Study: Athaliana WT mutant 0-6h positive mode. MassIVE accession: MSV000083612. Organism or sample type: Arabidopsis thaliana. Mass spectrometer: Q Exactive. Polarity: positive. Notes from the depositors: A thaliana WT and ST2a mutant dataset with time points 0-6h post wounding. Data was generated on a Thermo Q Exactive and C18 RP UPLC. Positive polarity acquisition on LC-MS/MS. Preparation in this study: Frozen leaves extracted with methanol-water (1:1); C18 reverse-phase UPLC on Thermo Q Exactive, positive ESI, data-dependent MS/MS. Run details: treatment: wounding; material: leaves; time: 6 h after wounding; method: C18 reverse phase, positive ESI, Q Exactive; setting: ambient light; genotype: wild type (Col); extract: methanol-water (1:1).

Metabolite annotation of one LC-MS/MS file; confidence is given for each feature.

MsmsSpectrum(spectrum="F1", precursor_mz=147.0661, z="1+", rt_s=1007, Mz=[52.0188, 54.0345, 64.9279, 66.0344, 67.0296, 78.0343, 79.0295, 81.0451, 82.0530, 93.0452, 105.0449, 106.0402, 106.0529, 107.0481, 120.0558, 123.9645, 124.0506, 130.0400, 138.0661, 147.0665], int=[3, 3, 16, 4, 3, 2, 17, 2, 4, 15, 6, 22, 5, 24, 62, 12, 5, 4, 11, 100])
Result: The ion is C7H7N4+.
Fragment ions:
- 52.0188: C3H2N+ (loss of C4H5N3)
- 54.0345: C3H4N+ (loss of C4H3N3)
- 66.0344: C4H4N+ (loss of C3H3N3)
- 67.0296: C3H3N2+ (loss of C4H4N2)
- 79.0295: C4H3N2+ (loss of C3H4N2)
- 81.0451: C4H5N2+ (loss of C3H2N2)
- 93.0452: C5H5N2+ (loss of C2H2N2)
- 105.0449: C6H5N2+ (loss of CH2N2)
- 106.0402: C5H4N3+ (loss of C2H3N)
- 107.0481: C5H5N3+•
- 120.0558: C6H6N3+ (loss of HCN)
- 130.0400: C7H4N3+ (loss of NH3)
- 147.0665: precursor

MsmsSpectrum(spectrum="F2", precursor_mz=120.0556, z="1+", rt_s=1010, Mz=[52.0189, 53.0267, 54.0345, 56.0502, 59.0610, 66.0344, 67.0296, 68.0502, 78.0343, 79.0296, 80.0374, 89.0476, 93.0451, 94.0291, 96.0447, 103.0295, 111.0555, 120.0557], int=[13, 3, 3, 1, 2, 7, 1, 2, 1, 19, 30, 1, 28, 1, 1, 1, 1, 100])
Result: The ion is C6H6N3+.
Fragment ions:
- 52.0189: C3H2N+ (loss of C3H4N2)
- 54.0345: C3H4N+ (loss of C3H2N2)
- 66.0344: C4H4N+ (loss of C2H2N2)
- 67.0296: C3H3N2+ (loss of C3H3N)
- 79.0296: C4H3N2+ (loss of C2H3N)
- 80.0374: C4H4N2+•
- 93.0451: C5H5N2+ (loss of HCN)
- 120.0557: precursor

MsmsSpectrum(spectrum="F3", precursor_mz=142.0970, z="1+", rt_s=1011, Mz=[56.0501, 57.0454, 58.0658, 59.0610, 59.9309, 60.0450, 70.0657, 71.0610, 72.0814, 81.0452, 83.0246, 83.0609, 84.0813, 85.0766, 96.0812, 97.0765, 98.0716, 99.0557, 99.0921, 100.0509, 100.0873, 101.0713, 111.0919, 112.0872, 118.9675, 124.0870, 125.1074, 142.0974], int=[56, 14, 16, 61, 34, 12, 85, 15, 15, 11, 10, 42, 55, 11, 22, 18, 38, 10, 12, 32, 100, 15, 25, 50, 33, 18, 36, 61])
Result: The ion is C6H12N3O+.
Fragment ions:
- 56.0501: C3H6N+ (loss of C3H6N2O)
- 57.0454: C2H5N2+ (loss of C4H7NO)
- 58.0658: C3H8N+ (loss of C3H4N2O)
- 59.0610: C2H7N2+ (loss of C4H5NO)
- 60.0450: C2H6NO+ (loss of C4H6N2)
- 70.0657: C4H8N+ (loss of C2H4N2O)
- 71.0610: C3H7N2+ (loss of C3H5NO)
- 72.0814: C4H10N+ (loss of C2H2N2O)
- 81.0452: C4H5N2+ (loss of C2H7NO)
- 83.0246: C3H3N2O+ (loss of C3H9N)
- 83.0609: C4H7N2+ (loss of C2H5NO)
- 84.0813: C5H10N+ (loss of CH2N2O)
- 85.0766: C4H9N2+ (loss of C2H3NO)
- 97.0765: C5H9N2+ (loss of CH3NO)
- 98.0716: C4H8N3+ (loss of C2H4O)
- 99.0557: C4H7N2O+ (loss of C2H5N)
- 99.0921: C5H11N2+ (loss of HNCO)
- 100.0509: C3H6N3O+ (loss of C3H6)
- 100.0873: C4H10N3+ (loss of C2H2O)
- 101.0713: C4H9N2O+ (loss of C2H3N)
- 112.0872: C5H10N3+ (loss of CH2O)
- 124.0870: C6H10N3+ (loss of H2O)
- 142.0974: precursor

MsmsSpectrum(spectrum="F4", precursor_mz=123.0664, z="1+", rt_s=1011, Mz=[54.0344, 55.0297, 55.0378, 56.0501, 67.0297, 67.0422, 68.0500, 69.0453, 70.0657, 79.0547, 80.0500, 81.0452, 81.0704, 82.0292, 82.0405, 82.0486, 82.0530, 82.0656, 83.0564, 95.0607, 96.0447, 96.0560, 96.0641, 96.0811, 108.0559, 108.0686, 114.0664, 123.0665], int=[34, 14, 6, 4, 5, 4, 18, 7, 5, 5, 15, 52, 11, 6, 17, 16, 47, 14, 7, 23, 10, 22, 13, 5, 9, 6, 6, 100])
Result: The ion is C5H7N4+. Possibly formed in the source.
Fragment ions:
- 54.0344: C3H4N+ (loss of C2H3N3)
- 55.0297: C2H3N2+ (loss of C3H4N2)
- 56.0501: C3H6N+ (loss of C2HN3)
- 67.0297: C3H3N2+ (loss of C2H4N2)
- 68.0500: C4H6N+ (loss of CHN3)
- 69.0453: C3H5N2+ (loss of C2H2N2)
- 81.0452: C4H5N2+ (loss of CH2N2)
- 82.0405: C3H4N3+ (loss of C2H3N)
- 96.0560: C4H6N3+ (loss of HCN)
- 123.0665: precursor

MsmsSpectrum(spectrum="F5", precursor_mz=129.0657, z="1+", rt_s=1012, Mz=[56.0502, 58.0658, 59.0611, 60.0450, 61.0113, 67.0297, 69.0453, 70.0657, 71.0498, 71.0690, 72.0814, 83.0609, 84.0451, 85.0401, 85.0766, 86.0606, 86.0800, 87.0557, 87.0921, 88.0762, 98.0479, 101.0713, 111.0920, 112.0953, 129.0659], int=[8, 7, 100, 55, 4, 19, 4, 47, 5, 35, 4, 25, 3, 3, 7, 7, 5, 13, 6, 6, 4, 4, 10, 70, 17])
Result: The ion is C5H9N2O2+.
Fragment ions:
- 56.0502: C3H6N+ (loss of C2H3NO2)
- 58.0658: C3H8N+ (loss of C2HNO2)
- 59.0611: C2H7N2+ (loss of C3H2O2)
- 60.0450: C2H6NO+ (loss of C3H3NO)
- 67.0297: C3H3N2+ (loss of C2H6O2)
- 69.0453: C3H5N2+ (loss of C2H4O2)
- 70.0657: C4H8N+ (loss of CHNO2)
- 71.0498: C4H7O+ (loss of CH2N2O)
- 83.0609: C4H7N2+ (loss of CH2O2)
- 85.0766: C4H9N2+ (loss of CO2)
- 86.0606: C4H8NO+ (loss of HNCO)
- 87.0557: C3H7N2O+ (loss of C2H2O)
- 129.0659: precursor
